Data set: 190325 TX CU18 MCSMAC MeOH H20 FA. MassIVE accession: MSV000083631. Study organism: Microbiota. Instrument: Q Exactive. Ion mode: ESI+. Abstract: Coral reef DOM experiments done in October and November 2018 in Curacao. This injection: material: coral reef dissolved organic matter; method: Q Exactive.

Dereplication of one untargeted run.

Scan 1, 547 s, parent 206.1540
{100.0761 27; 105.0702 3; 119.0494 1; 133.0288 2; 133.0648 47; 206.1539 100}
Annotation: Likely formula C13H19NO ([M+H]+, ion C13H20NO+).
Annotated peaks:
- 100.0761 = C5H10NO+
- 105.0702 = C8H9+
- 133.0648 = C9H9O+ (loss of C4H11N)
- 206.1539 = precursor

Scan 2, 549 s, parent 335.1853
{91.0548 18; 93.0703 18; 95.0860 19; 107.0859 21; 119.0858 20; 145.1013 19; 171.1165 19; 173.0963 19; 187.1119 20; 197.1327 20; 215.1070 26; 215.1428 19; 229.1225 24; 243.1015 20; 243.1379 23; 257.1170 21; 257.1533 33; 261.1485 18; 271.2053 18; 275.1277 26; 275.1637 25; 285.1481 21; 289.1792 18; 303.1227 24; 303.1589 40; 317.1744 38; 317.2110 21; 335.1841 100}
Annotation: Composition C19H27O5+; not identified further.
Annotated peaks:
- 91.0548 = C7H7+
- 93.0703 = C7H9+
- 95.0860 = C7H11+
- 107.0859 = C8H11+
- 119.0858 = C9H11+
- 145.1013 = C11H13+
- 171.1165 = C13H15+
- 173.0963 = C12H13O+
- 187.1119 = C13H15O+
- 197.1327 = C15H17+
- 215.1070 = C14H15O2+
- 215.1428 = C15H19O+
- 229.1225 = C15H17O2+
- 243.1379 = C16H19O2+ (loss of C3H8O3)
- 257.1170 = C16H17O3+ (loss of C3H10O2)
- 257.1533 = C17H21O2+ (loss of C2H6O3)
- 261.1485 = C16H21O3+ (loss of C3H6O2)
- 275.1277 = C16H19O4+ (loss of C3H8O)
- 303.1589 = C18H23O4+ (loss of CH4O)
- 335.1841 = precursor

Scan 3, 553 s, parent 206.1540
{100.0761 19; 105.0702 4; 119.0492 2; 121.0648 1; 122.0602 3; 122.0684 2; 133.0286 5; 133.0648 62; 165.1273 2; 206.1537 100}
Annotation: Likely formula C13H19NO ([M+H]+, ion C13H20NO+).
Annotated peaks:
- 100.0761 = C5H10NO+
- 105.0702 = C8H9+
- 122.0602 = C7H8NO+ (loss of C6H12)
- 133.0648 = C9H9O+ (loss of C4H11N)
- 206.1537 = precursor

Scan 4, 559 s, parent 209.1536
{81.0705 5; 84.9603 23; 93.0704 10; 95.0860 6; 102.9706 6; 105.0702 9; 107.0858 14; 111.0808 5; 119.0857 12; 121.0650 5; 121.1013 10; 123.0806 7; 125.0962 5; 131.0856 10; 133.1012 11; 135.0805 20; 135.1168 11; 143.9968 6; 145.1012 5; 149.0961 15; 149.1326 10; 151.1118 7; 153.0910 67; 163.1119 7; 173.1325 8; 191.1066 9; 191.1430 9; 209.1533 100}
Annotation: Composition C13H21O2+; not identified further.
Annotated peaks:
- 81.0705 = C6H9+
- 93.0704 = C7H9+
- 95.0860 = C7H11+
- 105.0702 = C8H9+
- 107.0858 = C8H11+
- 111.0808 = C7H11O+ (loss of C6H10O)
- 119.0857 = C9H11+ (loss of C4H10O2)
- 121.0650 = C8H9O+ (loss of C5H12O)
- 121.1013 = C9H13+ (loss of C4H8O2)
- 123.0806 = C8H11O+ (loss of C5H10O)
- 125.0962 = C8H13O+ (loss of C5H8O)
- 131.0856 = C10H11+ (loss of C3H10O2)
- 133.1012 = C10H13+ (loss of C3H8O2)
- 135.0805 = C9H11O+ (loss of C4H10O)
- 135.1168 = C10H15+ (loss of C3H6O2)
- 145.1012 = C11H13+ (loss of C2H8O2)
- 149.0961 = C10H13O+ (loss of C3H8O)
- 149.1326 = C11H17+ (loss of C2H4O2)
- 151.1118 = C10H15O+ (loss of C3H6O)
- 153.0910 = C9H13O2+ (loss of C4H8)
- 163.1119 = C11H15O+ (loss of C2H6O)
- 173.1325 = C13H17+ (loss of 2 H2O)
- 191.1430 = C13H19O+ (loss of H2O)
- 209.1533 = precursor

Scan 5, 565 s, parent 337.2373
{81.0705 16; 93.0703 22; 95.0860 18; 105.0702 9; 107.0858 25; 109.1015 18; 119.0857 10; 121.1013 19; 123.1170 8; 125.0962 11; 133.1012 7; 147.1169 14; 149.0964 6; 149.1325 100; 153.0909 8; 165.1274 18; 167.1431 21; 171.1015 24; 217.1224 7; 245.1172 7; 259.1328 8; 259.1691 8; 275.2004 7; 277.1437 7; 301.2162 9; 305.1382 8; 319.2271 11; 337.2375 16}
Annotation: Composition C20H33O4+; not identified further.
Annotated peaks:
- 81.0705 = C6H9+
- 93.0703 = C7H9+
- 95.0860 = C7H11+
- 105.0702 = C8H9+
- 107.0858 = C8H11+
- 109.1015 = C8H13+
- 119.0857 = C9H11+
- 121.1013 = C9H13+
- 123.1170 = C9H15+
- 125.0962 = C8H13O+
- 133.1012 = C10H13+
- 147.1169 = C11H15+
- 149.0964 = C10H13O+
- 149.1325 = C11H17+
- 153.0909 = C9H13O2+
- 165.1274 = C11H17O+
- 167.1431 = C11H19O+
- 171.1015 = C9H15O3+
- 259.1691 = C17H23O2+ (loss of C3H10O2)
- 275.2004 = C18H27O2+ (loss of C2H6O2)
- 301.2162 = C20H29O2+ (loss of 2 H2O)
- 319.2271 = C20H31O3+ (loss of H2O)
- 337.2375 = precursor

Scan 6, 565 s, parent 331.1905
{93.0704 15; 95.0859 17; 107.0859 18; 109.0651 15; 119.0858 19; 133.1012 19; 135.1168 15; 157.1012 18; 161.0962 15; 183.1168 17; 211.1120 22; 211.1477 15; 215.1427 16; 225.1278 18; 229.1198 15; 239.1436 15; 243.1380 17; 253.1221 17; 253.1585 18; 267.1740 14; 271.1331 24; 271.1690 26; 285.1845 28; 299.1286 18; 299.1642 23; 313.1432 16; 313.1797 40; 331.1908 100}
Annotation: Composition C20H27O4+; not identified further.
Annotated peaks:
- 93.0704 = C7H9+
- 95.0859 = C7H11+
- 107.0859 = C8H11+
- 109.0651 = C7H9O+
- 119.0858 = C9H11+
- 133.1012 = C10H13+
- 135.1168 = C10H15+
- 157.1012 = C12H13+
- 161.0962 = C11H13O+
- 183.1168 = C14H15+
- 211.1120 = C15H15O+
- 211.1477 = C16H19+
- 215.1427 = C15H19O+
- 225.1278 = C16H17O+
- 239.1436 = C17H19O+ (loss of C3H8O3)
- 243.1380 = C16H19O2+ (loss of C4H8O2)
- 253.1221 = C17H17O2+ (loss of C3H10O2)
- 253.1585 = C18H21O+ (loss of C2H6O3)
- 267.1740 = C19H23O+ (loss of CH2O2 + H2O)
- 271.1331 = C17H19O3+ (loss of C3H8O)
- 271.1690 = C18H23O2+ (loss of C2H4O2)
- 299.1642 = C19H23O3+ (loss of CH4O)
- 313.1797 = C20H25O3+ (loss of H2O)
- 331.1908 = precursor

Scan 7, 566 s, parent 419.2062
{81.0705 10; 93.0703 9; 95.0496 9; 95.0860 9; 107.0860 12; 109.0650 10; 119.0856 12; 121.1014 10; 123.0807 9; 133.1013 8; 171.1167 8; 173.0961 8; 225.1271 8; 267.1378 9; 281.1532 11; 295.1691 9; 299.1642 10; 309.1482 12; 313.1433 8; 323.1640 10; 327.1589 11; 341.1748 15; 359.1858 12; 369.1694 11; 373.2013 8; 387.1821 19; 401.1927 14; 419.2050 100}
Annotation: Composition C23H31O7+; not identified further.
Annotated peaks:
- 81.0705 = C6H9+
- 93.0703 = C7H9+
- 95.0496 = C6H7O+
- 95.0860 = C7H11+
- 107.0860 = C8H11+
- 109.0650 = C7H9O+
- 119.0856 = C9H11+
- 121.1014 = C9H13+
- 123.0807 = C8H11O+
- 133.1013 = C10H13+
- 171.1167 = C13H15+
- 173.0961 = C12H13O+
- 225.1271 = C16H17O+
- 267.1378 = C18H19O2+
- 295.1691 = C20H23O2+
- 299.1642 = C19H23O3+
- 313.1433 = C19H21O4+
- 323.1640 = C21H23O3+ (loss of C2H8O4)
- 327.1589 = C20H23O4+ (loss of C3H8O3)
- 341.1748 = C21H25O4+ (loss of C2H6O3)
- 359.1858 = C21H27O5+ (loss of C2H4O2)
- 369.1694 = C22H25O5+ (loss of CH6O2)
- 373.2013 = C22H29O5+ (loss of CH2O2)
- 387.1821 = C22H27O6+ (loss of CH4O)
- 419.2050 = precursor

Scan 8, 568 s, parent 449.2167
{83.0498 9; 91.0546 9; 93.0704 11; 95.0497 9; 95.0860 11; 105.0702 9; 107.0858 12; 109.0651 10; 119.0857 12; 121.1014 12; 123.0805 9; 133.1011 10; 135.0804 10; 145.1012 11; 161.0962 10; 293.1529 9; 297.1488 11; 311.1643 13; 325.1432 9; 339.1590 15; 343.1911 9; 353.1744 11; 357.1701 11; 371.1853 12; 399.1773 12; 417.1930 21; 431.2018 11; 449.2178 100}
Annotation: Composition C24H33O8+; not identified further.
Annotated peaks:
- 83.0498 = C5H7O+
- 91.0546 = C7H7+
- 93.0704 = C7H9+
- 95.0497 = C6H7O+
- 95.0860 = C7H11+
- 105.0702 = C8H9+
- 107.0858 = C8H11+
- 109.0651 = C7H9O+
- 119.0857 = C9H11+
- 121.1014 = C9H13+
- 123.0805 = C8H11O+
- 133.1011 = C10H13+
- 135.0804 = C9H11O+
- 145.1012 = C11H13+
- 161.0962 = C11H13O+
- 297.1488 = C19H21O3+
- 311.1643 = C20H23O3+
- 339.1590 = C21H23O4+
- 343.1911 = C21H27O4+
- 357.1701 = C21H25O5+ (loss of C3H8O3)
- 371.1853 = C22H27O5+ (loss of C2H6O3)
- 417.1930 = C23H29O7+ (loss of CH4O)
- 449.2178 = precursor

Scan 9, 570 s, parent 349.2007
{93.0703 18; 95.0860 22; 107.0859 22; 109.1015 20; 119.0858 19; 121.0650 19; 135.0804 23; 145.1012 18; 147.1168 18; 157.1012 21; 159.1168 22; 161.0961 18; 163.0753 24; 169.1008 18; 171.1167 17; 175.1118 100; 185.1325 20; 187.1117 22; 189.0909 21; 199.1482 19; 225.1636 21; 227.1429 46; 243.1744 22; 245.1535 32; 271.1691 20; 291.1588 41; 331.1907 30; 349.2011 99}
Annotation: Likely formula C20H28O5 ([M+H]+, ion C20H29O5+).
Annotated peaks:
- 93.0703 = C7H9+
- 95.0860 = C7H11+
- 107.0859 = C8H11+
- 109.1015 = C8H13+
- 119.0858 = C9H11+
- 121.0650 = C8H9O+
- 135.0804 = C9H11O+
- 145.1012 = C11H13+
- 147.1168 = C11H15+
- 157.1012 = C12H13+
- 159.1168 = C12H15+
- 161.0961 = C11H13O+
- 163.0753 = C10H11O2+
- 169.1008 = C13H13+
- 171.1167 = C13H15+
- 175.1118 = C12H15O+
- 185.1325 = C14H17+
- 187.1117 = C13H15O+
- 189.0909 = C12H13O2+
- 199.1482 = C15H19+
- 225.1636 = C17H21+
- 227.1429 = C16H19O+
- 243.1744 = C17H23O+
- 245.1535 = C16H21O2+
- 271.1691 = C18H23O2+ (loss of C2H6O3)
- 291.1588 = C17H23O4+ (loss of C3H6O)
- 331.1907 = C20H27O4+ (loss of H2O)
- 349.2011 = precursor

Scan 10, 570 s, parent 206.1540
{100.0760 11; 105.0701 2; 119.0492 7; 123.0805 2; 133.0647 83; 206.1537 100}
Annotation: Likely formula C13H19NO ([M+H]+, ion C13H20NO+).
Annotated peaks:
- 100.0760 = C5H10NO+
- 119.0492 = C8H7O+ (loss of C5H13N)
- 133.0647 = C9H9O+ (loss of C4H11N)
- 206.1537 = precursor

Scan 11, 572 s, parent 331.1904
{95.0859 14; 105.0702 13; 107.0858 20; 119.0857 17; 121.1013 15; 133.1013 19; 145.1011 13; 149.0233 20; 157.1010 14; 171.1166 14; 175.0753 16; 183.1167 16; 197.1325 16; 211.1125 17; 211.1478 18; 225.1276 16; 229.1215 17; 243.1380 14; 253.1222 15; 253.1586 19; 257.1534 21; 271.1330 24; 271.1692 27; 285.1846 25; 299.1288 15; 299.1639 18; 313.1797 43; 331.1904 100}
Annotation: Composition C20H27O4+; not identified further.
Annotated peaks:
- 95.0859 = C7H11+
- 105.0702 = C8H9+
- 107.0858 = C8H11+
- 119.0857 = C9H11+
- 121.1013 = C9H13+
- 133.1013 = C10H13+
- 145.1011 = C11H13+
- 149.0233 = C8H5O3+
- 157.1010 = C12H13+
- 171.1166 = C13H15+
- 175.0753 = C11H11O2+
- 183.1167 = C14H15+
- 197.1325 = C15H17+
- 211.1125 = C15H15O+
- 211.1478 = C16H19+
- 225.1276 = C16H17O+
- 243.1380 = C16H19O2+ (loss of C4H8O2)
- 253.1222 = C17H17O2+ (loss of C3H10O2)
- 253.1586 = C18H21O+ (loss of C2H6O3)
- 257.1534 = C17H21O2+ (loss of C3H6O2)
- 271.1330 = C17H19O3+ (loss of C3H8O)
- 271.1692 = C18H23O2+ (loss of C2H4O2)
- 285.1846 = C19H25O2+ (loss of CH2O2)
- 299.1639 = C19H23O3+ (loss of CH4O)
- 313.1797 = C20H25O3+ (loss of H2O)
- 331.1904 = precursor

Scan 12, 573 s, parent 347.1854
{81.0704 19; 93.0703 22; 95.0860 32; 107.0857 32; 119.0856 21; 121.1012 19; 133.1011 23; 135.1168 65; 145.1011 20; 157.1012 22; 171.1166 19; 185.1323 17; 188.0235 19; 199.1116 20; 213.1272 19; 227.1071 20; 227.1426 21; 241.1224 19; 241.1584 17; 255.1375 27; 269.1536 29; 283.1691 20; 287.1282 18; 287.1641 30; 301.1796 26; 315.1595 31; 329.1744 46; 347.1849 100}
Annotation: Composition C20H27O5+; not identified further.
Annotated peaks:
- 81.0704 = C6H9+
- 93.0703 = C7H9+
- 95.0860 = C7H11+
- 107.0857 = C8H11+
- 119.0856 = C9H11+
- 121.1012 = C9H13+
- 133.1011 = C10H13+
- 135.1168 = C10H15+
- 145.1011 = C11H13+
- 157.1012 = C12H13+
- 171.1166 = C13H15+
- 185.1323 = C14H17+
- 199.1116 = C14H15O+
- 213.1272 = C15H17O+
- 227.1071 = C15H15O2+
- 227.1426 = C16H19O+
- 241.1224 = C16H17O2+
- 241.1584 = C17H21O+
- 269.1536 = C18H21O2+ (loss of C2H6O3)
- 283.1691 = C19H23O2+ (loss of CH2O2 + H2O)
- 287.1282 = C17H19O4+ (loss of C3H8O)
- 287.1641 = C18H23O3+ (loss of C2H4O2)
- 301.1796 = C19H25O3+ (loss of CH2O2)
- 315.1595 = C19H23O4+ (loss of CH4O)
- 347.1849 = precursor

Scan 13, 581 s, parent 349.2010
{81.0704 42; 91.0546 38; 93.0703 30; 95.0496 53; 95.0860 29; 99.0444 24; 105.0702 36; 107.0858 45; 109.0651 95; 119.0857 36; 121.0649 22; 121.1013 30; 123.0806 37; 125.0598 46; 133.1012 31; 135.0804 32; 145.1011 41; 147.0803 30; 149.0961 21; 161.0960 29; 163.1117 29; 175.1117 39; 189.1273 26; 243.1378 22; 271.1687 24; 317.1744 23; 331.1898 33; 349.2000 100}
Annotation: Likely formula C20H28O5 ([M+H]+, ion C20H29O5+).
Annotated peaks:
- 81.0704 = C6H9+
- 91.0546 = C7H7+
- 93.0703 = C7H9+
- 95.0496 = C6H7O+
- 95.0860 = C7H11+
- 99.0444 = C5H7O2+
- 105.0702 = C8H9+
- 107.0858 = C8H11+
- 109.0651 = C7H9O+
- 119.0857 = C9H11+
- 121.0649 = C8H9O+
- 121.1013 = C9H13+
- 123.0806 = C8H11O+
- 125.0598 = C7H9O2+
- 133.1012 = C10H13+
- 135.0804 = C9H11O+
- 145.1011 = C11H13+
- 147.0803 = C10H11O+
- 149.0961 = C10H13O+
- 161.0960 = C11H13O+
- 163.1117 = C11H15O+
- 175.1117 = C12H15O+
- 189.1273 = C13H17O+
- 243.1378 = C16H19O2+
- 349.2000 = precursor

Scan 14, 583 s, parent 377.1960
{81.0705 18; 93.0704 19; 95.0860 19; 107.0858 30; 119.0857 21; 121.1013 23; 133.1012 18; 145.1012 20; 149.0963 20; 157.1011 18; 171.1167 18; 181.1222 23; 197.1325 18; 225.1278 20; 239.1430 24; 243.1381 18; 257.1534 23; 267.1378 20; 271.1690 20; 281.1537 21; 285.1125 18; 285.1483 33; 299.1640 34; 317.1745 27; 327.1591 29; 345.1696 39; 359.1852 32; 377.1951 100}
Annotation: Composition C21H29O6+; not identified further.
Annotated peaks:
- 81.0705 = C6H9+
- 93.0704 = C7H9+
- 95.0860 = C7H11+
- 107.0858 = C8H11+
- 119.0857 = C9H11+
- 121.1013 = C9H13+
- 133.1012 = C10H13+
- 145.1012 = C11H13+
- 149.0963 = C10H13O+
- 157.1011 = C12H13+
- 171.1167 = C13H15+
- 181.1222 = C11H17O2+
- 197.1325 = C15H17+
- 225.1278 = C16H17O+
- 239.1430 = C17H19O+
- 243.1381 = C16H19O2+
- 257.1534 = C17H21O2+
- 267.1378 = C18H19O2+
- 271.1690 = C18H23O2+
- 281.1537 = C19H21O2+ (loss of C2H8O4)
- 285.1483 = C18H21O3+ (loss of C3H8O3)
- 299.1640 = C19H23O3+ (loss of C2H6O3)
- 317.1745 = C19H25O4+ (loss of C2H4O2)
- 327.1591 = C20H23O4+ (loss of CH6O2)
- 345.1696 = C20H25O5+ (loss of CH4O)
- 359.1852 = C21H27O5+ (loss of H2O)
- 377.1951 = precursor

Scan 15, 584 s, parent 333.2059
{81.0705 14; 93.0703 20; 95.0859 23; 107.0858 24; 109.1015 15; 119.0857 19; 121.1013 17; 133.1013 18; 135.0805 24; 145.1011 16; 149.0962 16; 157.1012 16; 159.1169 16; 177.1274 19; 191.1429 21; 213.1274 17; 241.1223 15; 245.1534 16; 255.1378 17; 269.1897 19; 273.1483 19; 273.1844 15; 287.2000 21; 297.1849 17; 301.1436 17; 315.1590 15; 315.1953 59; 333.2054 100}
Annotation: Composition C20H29O4+; not identified further.
Annotated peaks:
- 81.0705 = C6H9+
- 93.0703 = C7H9+
- 95.0859 = C7H11+
- 107.0858 = C8H11+
- 109.1015 = C8H13+
- 119.0857 = C9H11+
- 121.1013 = C9H13+
- 133.1013 = C10H13+
- 135.0805 = C9H11O+
- 145.1011 = C11H13+
- 149.0962 = C10H13O+
- 157.1012 = C12H13+
- 159.1169 = C12H15+
- 177.1274 = C12H17O+
- 191.1429 = C13H19O+
- 213.1274 = C15H17O+
- 245.1534 = C16H21O2+ (loss of C4H8O2)
- 255.1378 = C17H19O2+ (loss of C3H10O2)
- 269.1897 = C19H25O+ (loss of CH2O2 + H2O)
- 273.1483 = C17H21O3+ (loss of C3H8O)
- 297.1849 = C20H25O2+ (loss of 2 H2O)
- 315.1953 = C20H27O3+ (loss of H2O)
- 333.2054 = precursor

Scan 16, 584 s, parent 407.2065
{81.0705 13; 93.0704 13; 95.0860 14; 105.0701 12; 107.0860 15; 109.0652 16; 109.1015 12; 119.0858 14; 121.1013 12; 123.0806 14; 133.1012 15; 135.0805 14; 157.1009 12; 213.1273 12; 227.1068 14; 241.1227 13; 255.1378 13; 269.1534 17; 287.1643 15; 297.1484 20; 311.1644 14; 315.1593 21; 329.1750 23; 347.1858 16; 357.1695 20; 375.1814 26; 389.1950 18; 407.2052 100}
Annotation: Likely formula C22H30O7 ([M+H]+, ion C22H31O7+).
Annotated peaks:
- 81.0705 = C6H9+
- 93.0704 = C7H9+
- 95.0860 = C7H11+
- 105.0701 = C8H9+
- 107.0860 = C8H11+
- 109.0652 = C7H9O+
- 109.1015 = C8H13+
- 119.0858 = C9H11+
- 121.1013 = C9H13+
- 123.0806 = C8H11O+
- 133.1012 = C10H13+
- 135.0805 = C9H11O+
- 157.1009 = C12H13+
- 213.1273 = C15H17O+
- 227.1068 = C15H15O2+
- 241.1227 = C16H17O2+
- 255.1378 = C17H19O2+
- 269.1534 = C18H21O2+
- 287.1643 = C18H23O3+
- 297.1484 = C19H21O3+
- 311.1644 = C20H23O3+ (loss of C2H8O4)
- 315.1593 = C19H23O4+ (loss of C3H8O3)
- 329.1750 = C20H25O4+ (loss of C2H6O3)
- 347.1858 = C20H27O5+ (loss of C2H4O2)
- 357.1695 = C21H25O5+ (loss of CH6O2)
- 375.1814 = C21H27O6+ (loss of CH4O)
- 407.2052 = precursor

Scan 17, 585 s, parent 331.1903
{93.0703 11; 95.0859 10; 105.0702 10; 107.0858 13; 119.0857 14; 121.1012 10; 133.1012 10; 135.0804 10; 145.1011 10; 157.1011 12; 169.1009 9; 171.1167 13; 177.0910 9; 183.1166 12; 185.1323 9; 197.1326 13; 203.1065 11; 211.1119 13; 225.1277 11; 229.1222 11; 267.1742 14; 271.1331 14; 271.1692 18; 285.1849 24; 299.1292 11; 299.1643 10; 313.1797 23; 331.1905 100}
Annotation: Composition C20H27O4+; not identified further.
Annotated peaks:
- 93.0703 = C7H9+
- 95.0859 = C7H11+
- 105.0702 = C8H9+
- 107.0858 = C8H11+
- 119.0857 = C9H11+
- 121.1012 = C9H13+
- 133.1012 = C10H13+
- 135.0804 = C9H11O+
- 145.1011 = C11H13+
- 157.1011 = C12H13+
- 169.1009 = C13H13+
- 171.1167 = C13H15+
- 177.0910 = C11H13O2+
- 183.1166 = C14H15+
- 185.1323 = C14H17+
- 197.1326 = C15H17+
- 203.1065 = C13H15O2+
- 211.1119 = C15H15O+
- 225.1277 = C16H17O+
- 229.1222 = C15H17O2+
- 267.1742 = C19H23O+ (loss of CH2O2 + H2O)
- 271.1331 = C17H19O3+ (loss of C3H8O)
- 271.1692 = C18H23O2+ (loss of C2H4O2)
- 285.1849 = C19H25O2+ (loss of CH2O2)
- 299.1643 = C19H23O3+ (loss of CH4O)
- 313.1797 = C20H25O3+ (loss of H2O)
- 331.1905 = precursor

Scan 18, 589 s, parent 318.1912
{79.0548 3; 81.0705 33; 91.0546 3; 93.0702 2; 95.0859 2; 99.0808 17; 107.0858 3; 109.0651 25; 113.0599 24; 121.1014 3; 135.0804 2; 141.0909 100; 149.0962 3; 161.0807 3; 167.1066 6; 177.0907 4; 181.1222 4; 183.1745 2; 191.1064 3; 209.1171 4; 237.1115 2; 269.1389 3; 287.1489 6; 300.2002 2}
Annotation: Likely formula C15H24O6 ([M+NH4]+, ion C15H28NO6+).
Annotated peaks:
- 81.0705 = C6H9+
- 99.0808 = C6H11O+
- 109.0651 = C7H9O+
- 113.0599 = C6H9O2+
- 141.0909 = C8H13O2+
- 167.1066 = C10H15O2+
- 209.1171 = C12H17O3+
- 287.1489 = C14H23O6+ (loss of CH5N)

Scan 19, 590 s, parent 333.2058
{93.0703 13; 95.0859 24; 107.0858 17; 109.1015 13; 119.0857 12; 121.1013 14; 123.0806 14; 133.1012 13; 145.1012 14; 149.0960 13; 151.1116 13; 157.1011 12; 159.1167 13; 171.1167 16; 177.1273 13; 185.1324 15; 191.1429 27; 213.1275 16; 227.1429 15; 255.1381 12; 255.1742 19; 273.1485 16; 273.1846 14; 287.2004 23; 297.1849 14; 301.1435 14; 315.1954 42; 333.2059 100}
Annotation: Composition C20H29O4+; not identified further.
Annotated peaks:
- 93.0703 = C7H9+
- 95.0859 = C7H11+
- 107.0858 = C8H11+
- 109.1015 = C8H13+
- 119.0857 = C9H11+
- 121.1013 = C9H13+
- 123.0806 = C8H11O+
- 133.1012 = C10H13+
- 145.1012 = C11H13+
- 149.0960 = C10H13O+
- 151.1116 = C10H15O+
- 157.1011 = C12H13+
- 159.1167 = C12H15+
- 171.1167 = C13H15+
- 177.1273 = C12H17O+
- 185.1324 = C14H17+
- 191.1429 = C13H19O+
- 213.1275 = C15H17O+
- 227.1429 = C16H19O+
- 255.1381 = C17H19O2+ (loss of C3H10O2)
- 255.1742 = C18H23O+ (loss of C2H6O3)
- 273.1485 = C17H21O3+ (loss of C3H8O)
- 273.1846 = C18H25O2+ (loss of C2H4O2)
- 287.2004 = C19H27O2+ (loss of CH2O2)
- 297.1849 = C20H25O2+ (loss of 2 H2O)
- 315.1954 = C20H27O3+ (loss of H2O)
- 333.2059 = precursor

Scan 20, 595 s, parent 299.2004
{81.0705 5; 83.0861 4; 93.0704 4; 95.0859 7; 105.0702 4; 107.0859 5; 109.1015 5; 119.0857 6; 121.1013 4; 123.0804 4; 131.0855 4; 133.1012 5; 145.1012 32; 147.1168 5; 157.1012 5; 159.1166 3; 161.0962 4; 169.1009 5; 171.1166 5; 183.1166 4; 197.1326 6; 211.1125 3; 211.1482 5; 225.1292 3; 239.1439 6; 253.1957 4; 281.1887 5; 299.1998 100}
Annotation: Composition C20H27O2+; not identified further.
Annotated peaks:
- 81.0705 = C6H9+
- 83.0861 = C6H11+
- 93.0704 = C7H9+
- 95.0859 = C7H11+
- 105.0702 = C8H9+
- 107.0859 = C8H11+
- 109.1015 = C8H13+
- 119.0857 = C9H11+
- 121.1013 = C9H13+
- 123.0804 = C8H11O+
- 131.0855 = C10H11+
- 133.1012 = C10H13+
- 145.1012 = C11H13+
- 147.1168 = C11H15+
- 157.1012 = C12H13+
- 159.1166 = C12H15+
- 161.0962 = C11H13O+
- 169.1009 = C13H13+
- 171.1166 = C13H15+
- 183.1166 = C14H15+
- 197.1326 = C15H17+
- 211.1125 = C15H15O+ (loss of C5H12O)
- 211.1482 = C16H19+ (loss of C4H8O2)
- 239.1439 = C17H19O+ (loss of C3H8O)
- 253.1957 = C19H25+ (loss of CH2O2)
- 299.1998 = precursor
